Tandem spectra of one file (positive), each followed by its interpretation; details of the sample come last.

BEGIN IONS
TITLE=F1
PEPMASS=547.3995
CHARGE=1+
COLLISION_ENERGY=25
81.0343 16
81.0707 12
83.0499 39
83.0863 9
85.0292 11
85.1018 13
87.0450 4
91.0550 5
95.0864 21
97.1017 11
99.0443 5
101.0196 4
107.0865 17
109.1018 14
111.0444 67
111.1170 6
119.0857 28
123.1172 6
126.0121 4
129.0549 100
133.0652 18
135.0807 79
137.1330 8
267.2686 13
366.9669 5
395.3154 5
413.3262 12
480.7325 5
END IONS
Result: The ion is C33H55O6+. Observed at 7.7 min.
Fragment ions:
  137.1330 = C10H17+
  135.0807 = C9H11O+
  133.0652 = C9H9O+
  129.0549 = C6H9O3+
  123.1172 = C9H15+
  119.0857 = C9H11+
  111.1170 = C8H15+
  111.0444 = C6H7O2+
  109.1018 = C8H13+
  107.0865 = C8H11+
  99.0443 = C5H7O2+
  97.1017 = C7H13+
  95.0864 = C7H11+
  91.0550 = C7H7+
  87.0450 = C4H7O2+
  85.1018 = C6H13+
  85.0292 = C4H5O2+
  83.0863 = C6H11+
  83.0499 = C5H7O+
  81.0707 = C6H9+
  81.0343 = C5H5O+

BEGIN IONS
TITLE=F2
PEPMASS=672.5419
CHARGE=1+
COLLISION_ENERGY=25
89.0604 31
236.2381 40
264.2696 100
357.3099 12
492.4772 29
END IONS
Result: Level 3: HexCer 32:1;O2 | C38H73NO8 | [M+H]+. Only the total of carbons and double bonds is known. Observed at 7.3 min.
Fragment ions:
  264.2696 = C18H34N+
  236.2381 = C16H30N+

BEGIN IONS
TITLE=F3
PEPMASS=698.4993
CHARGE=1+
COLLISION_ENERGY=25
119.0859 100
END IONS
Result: Ion formula probably C42H68NO7+. Observed at 7.8 min.
Fragment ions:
  119.0859 = C9H11+

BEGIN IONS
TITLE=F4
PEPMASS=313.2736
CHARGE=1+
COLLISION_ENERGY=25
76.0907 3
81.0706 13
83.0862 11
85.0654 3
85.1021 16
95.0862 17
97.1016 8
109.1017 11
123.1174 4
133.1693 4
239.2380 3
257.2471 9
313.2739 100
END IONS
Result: The ion is C19H37O3+. Class: Glycerolipids. Possibly formed in the source. Observed at 7.7 min.
Fragment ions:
  313.2739 = C19H37O3+ (precursor)
  239.2380 = C16H31O+ (C3H6O2 lost)
  123.1174 = C9H15+ (C10H22O3 lost)
  109.1017 = C8H13+
  97.1016 = C7H13+
  95.0862 = C7H11+
  85.1021 = C6H13+
  85.0654 = C5H9O+
  83.0862 = C6H11+
  81.0706 = C6H9+

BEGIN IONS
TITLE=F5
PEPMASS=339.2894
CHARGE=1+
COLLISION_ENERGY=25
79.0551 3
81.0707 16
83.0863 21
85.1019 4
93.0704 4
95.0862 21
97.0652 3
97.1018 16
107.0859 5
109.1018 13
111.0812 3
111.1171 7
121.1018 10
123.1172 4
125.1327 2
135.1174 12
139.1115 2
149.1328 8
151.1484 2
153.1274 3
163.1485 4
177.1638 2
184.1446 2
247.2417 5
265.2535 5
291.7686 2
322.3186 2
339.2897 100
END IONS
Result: The ion is C21H39O3+. Class: Glycerolipids. Observed at 7.8 min.
Fragment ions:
  339.2897 = C21H39O3+ (precursor)
  265.2535 = C18H33O+ (C3H6O2 lost)
  177.1638 = C13H21+ (C8H18O3 lost)
  163.1485 = C12H19+ (C9H20O3 lost)
  153.1274 = C10H17O+ (C11H22O2 lost)
  151.1484 = C11H19+ (C10H20O3 lost)
  149.1328 = C11H17+ (C10H22O3 lost)
  139.1115 = C9H15O+
  135.1174 = C10H15+
  125.1327 = C9H17+
  123.1172 = C9H15+
  121.1018 = C9H13+
  111.1171 = C8H15+
  111.0812 = C7H11O+
  109.1018 = C8H13+
  107.0859 = C8H11+
  97.1018 = C7H13+
  97.0652 = C6H9O+
  95.0862 = C7H11+
  93.0704 = C7H9+
  85.1019 = C6H13+
  83.0863 = C6H11+
  81.0707 = C6H9+
  79.0551 = C6H7+

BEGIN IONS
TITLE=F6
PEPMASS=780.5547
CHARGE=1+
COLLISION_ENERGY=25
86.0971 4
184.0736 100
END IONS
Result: C44H79NO8P+; most likely C44H78NO8P as [M+H]+. No structure assigned. Class: Glycerophospholipids. Observed at 7.6 min.
Fragment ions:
  184.0736 = C5H15NO4P+
  86.0971 = C5H12N+

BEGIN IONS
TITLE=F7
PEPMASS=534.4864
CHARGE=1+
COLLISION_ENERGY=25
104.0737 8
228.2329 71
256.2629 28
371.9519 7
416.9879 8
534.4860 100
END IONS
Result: The ion is C32H65NNaO3+. This ion alone may not settle the call. Observed at 7.4 min.
Fragment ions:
  534.4860 = C32H65NNaO3+ (precursor)
  228.2329 = C14H30NO+

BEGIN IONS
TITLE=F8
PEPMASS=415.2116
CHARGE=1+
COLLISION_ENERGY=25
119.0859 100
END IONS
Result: The ion is C24H31O6+. Observed at 7.7 min.
Fragment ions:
  119.0859 = C9H11+
Structure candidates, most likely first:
  Schizandrin, COc1cc2c(c(OC)c1OC)-c1c(cc(OC)c(OC)c1OC)CC(C)(O)C(C)C2 as [M+H-H2O]+ (0.30)
  CCc1ccc(C2OC3COC(c4ccc(CC)cc4)OC3C(C(O)CO)O2)cc1 as [M+H]+ (0.03)
  something else (0.67)

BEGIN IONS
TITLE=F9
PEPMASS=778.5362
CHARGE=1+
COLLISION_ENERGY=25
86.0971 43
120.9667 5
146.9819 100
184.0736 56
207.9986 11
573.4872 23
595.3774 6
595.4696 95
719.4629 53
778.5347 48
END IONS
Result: C42H78NNaO8P+; most likely C42H78NO8P as [M+Na]+. No structure assigned. Class: Glycerophospholipids. Observed at 7.9 min.
Fragment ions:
  778.5347 = C42H78NNaO8P+ (precursor)
  573.4872 = C35H66NaO4+
  207.9986 = C3H8NNaO6P+
  146.9819 = C2H5NaO4P+
  86.0971 = C5H12N+

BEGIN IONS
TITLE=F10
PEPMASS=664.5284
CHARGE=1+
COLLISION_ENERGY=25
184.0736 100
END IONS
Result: [M+H]+ of PC O-28:0, C36H74NO7P (rule-based lipid annotation). Only the total of carbons and double bonds is known. Observed at 7.8 min.
Fragment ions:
  184.0736 = C5H15NO4P+

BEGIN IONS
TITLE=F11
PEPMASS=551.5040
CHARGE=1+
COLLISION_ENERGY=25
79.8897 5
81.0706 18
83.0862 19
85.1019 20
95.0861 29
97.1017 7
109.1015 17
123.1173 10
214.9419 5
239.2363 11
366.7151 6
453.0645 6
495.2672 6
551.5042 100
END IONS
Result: The ion is C35H67O4+. Class: Glycerolipids. Observed at 8.0 min.
Fragment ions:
  551.5042 = C35H67O4+ (precursor)
  123.1173 = C9H15+
  109.1015 = C8H13+
  97.1017 = C7H13+
  95.0861 = C7H11+
  85.1019 = C6H13+
  83.0862 = C6H11+
  81.0706 = C6H9+

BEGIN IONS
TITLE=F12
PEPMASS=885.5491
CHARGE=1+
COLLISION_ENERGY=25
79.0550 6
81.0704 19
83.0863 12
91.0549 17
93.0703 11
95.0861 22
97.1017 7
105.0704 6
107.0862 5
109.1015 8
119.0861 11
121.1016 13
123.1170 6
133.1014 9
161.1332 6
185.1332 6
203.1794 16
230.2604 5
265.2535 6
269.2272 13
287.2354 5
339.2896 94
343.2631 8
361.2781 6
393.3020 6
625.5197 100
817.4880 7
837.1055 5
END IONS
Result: C47H82O13P+; most likely C47H81O13P as [M+H]+. No structure assigned. Class: Glycerophospholipids. Observed at 7.2 min.
Fragment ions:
  817.4880 = C42H74O13P+ (C5H8 lost)
  625.5197 = C34H74O7P+
  393.3020 = C24H41O4+
  269.2272 = C20H29+
  265.2535 = C18H33O+
  185.1332 = C14H17+
  161.1332 = C12H17+
  133.1014 = C10H13+
  123.1170 = C9H15+
  121.1016 = C9H13+
  119.0861 = C9H11+
  109.1015 = C8H13+
  107.0862 = C8H11+
  105.0704 = C8H9+
  97.1017 = C7H13+
  95.0861 = C7H11+
  93.0703 = C7H9+
  91.0549 = C7H7+
  83.0863 = C6H11+
  81.0704 = C6H9+
  79.0550 = C6H7+

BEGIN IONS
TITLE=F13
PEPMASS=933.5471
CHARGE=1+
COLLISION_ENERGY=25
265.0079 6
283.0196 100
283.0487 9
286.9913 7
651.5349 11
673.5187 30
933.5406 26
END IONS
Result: Lipid PI 40:6 (C49H83O13P, [M+Na]+); chains and positions are not fixed. Observed at 8.0 min.
Fragment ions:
  933.5406 = C49H83NaO13P+ (precursor)
  283.0196 = C6H13NaO9P+

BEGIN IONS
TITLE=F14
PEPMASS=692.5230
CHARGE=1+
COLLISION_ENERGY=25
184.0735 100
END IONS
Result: [M+H]+ of PC 29:0, C37H74NO8P (rule-based lipid annotation). Observed at 7.7 min.
Fragment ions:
  184.0735 = C5H15NO4P+

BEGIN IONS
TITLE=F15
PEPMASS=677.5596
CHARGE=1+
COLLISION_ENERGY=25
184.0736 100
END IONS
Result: C37H78N2O6P+; most likely C37H77N2O6P as [M+H]+. No structure assigned. Class: Sphingolipids. Observed at 7.3 min.
Fragment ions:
  184.0736 = C5H15NO4P+

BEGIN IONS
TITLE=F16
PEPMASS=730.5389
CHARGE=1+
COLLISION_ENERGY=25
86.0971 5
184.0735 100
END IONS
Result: The ion is C40H77NO8P+. Class: Glycerophospholipids. Observed at 7.4 min.
Fragment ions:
  184.0735 = C5H15NO4P+
  86.0971 = C5H12N+

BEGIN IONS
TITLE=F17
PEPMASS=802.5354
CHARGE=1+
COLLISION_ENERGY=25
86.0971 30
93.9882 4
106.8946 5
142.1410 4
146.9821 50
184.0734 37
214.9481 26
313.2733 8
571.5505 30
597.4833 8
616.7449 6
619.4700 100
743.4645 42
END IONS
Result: C44H78NNaO8P+; most likely C44H78NO8P as [M+Na]+. No structure assigned. Class: Glycerophospholipids. Observed at 7.9 min.
Fragment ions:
  743.4645 = C41H69NaO8P+ (C3H9N lost)
  619.4700 = C32H69NaO7P+ (C12H9NO lost)
  146.9821 = C2H5NaO4P+
  86.0971 = C5H12N+

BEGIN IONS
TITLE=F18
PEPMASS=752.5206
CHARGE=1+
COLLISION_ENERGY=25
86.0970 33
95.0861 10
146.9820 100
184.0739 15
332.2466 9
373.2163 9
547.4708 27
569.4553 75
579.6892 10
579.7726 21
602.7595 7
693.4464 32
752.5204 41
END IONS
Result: C40H76NNaO8P+; most likely C40H76NO8P as [M+Na]+. No structure assigned. Class: Glycerophospholipids. Observed at 7.4 min.
Fragment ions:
  752.5204 = C40H76NNaO8P+ (precursor)
  547.4708 = C33H64NaO4+
  146.9820 = C2H5NaO4P+
  95.0861 = C7H11+
  86.0970 = C5H12N+

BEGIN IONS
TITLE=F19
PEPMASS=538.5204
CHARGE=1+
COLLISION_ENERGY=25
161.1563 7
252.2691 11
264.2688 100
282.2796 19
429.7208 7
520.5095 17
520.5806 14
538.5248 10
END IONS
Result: ceramide; Cer 18:1;O2/16:0; C34H67NO3; [M+H]+. Double-bond positions are not determined. Observed at 8.1 min.
Fragment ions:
  538.5248 = C34H68NO3+ (precursor)
  252.2691 = C17H34N+

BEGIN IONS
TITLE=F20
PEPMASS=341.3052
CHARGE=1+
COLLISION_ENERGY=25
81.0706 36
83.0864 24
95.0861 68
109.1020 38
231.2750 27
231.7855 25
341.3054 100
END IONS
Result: The ion is C21H41O3+. Observed at 7.6 min.
Fragment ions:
  341.3054 = C21H41O3+ (precursor)
  109.1020 = C8H13+
  95.0861 = C7H11+
  83.0864 = C6H11+
  81.0706 = C6H9+

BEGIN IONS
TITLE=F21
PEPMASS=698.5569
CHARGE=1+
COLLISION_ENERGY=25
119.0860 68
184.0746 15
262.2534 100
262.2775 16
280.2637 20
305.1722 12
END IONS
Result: C40H76NO8+; most likely C40H75NO8 as [M+H]+. No structure assigned. Class: Sphingolipids. Observed at 7.5 min.
Fragment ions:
  262.2534 = C18H32N+
  184.0746 = C9H12O4+•
  119.0860 = C9H11+

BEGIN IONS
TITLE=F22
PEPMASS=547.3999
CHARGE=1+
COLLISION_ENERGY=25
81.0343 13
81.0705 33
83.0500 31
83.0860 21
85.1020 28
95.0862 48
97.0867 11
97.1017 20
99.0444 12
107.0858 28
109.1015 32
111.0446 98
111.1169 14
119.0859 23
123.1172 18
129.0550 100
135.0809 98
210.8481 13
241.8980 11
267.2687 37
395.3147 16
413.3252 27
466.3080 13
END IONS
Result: The ion is C33H55O6+. Observed at 7.3 min.
Fragment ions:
  267.2687 = C18H35O+
  135.0809 = C9H11O+
  129.0550 = C6H9O3+
  123.1172 = C9H15+
  119.0859 = C9H11+
  111.1169 = C8H15+
  111.0446 = C6H7O2+
  109.1015 = C8H13+
  107.0858 = C8H11+
  99.0444 = C5H7O2+
  97.1017 = C7H13+
  95.0862 = C7H11+
  85.1020 = C6H13+
  83.0860 = C6H11+
  83.0500 = C5H7O+
  81.0705 = C6H9+
  81.0343 = C5H5O+

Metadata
Sample origin: Homo sapiens
Instrument: Thermo Q Exactive Orbitrap
Sample: a blank or control run
Sample metadata: genotype: control shRNA (shNC); material: renal cancer cells; strain: RCC4; method: positive ion mode; extract: methanol-chloroform lipid extraction; medium: DMEM with 10% fetal bovine serum
Project: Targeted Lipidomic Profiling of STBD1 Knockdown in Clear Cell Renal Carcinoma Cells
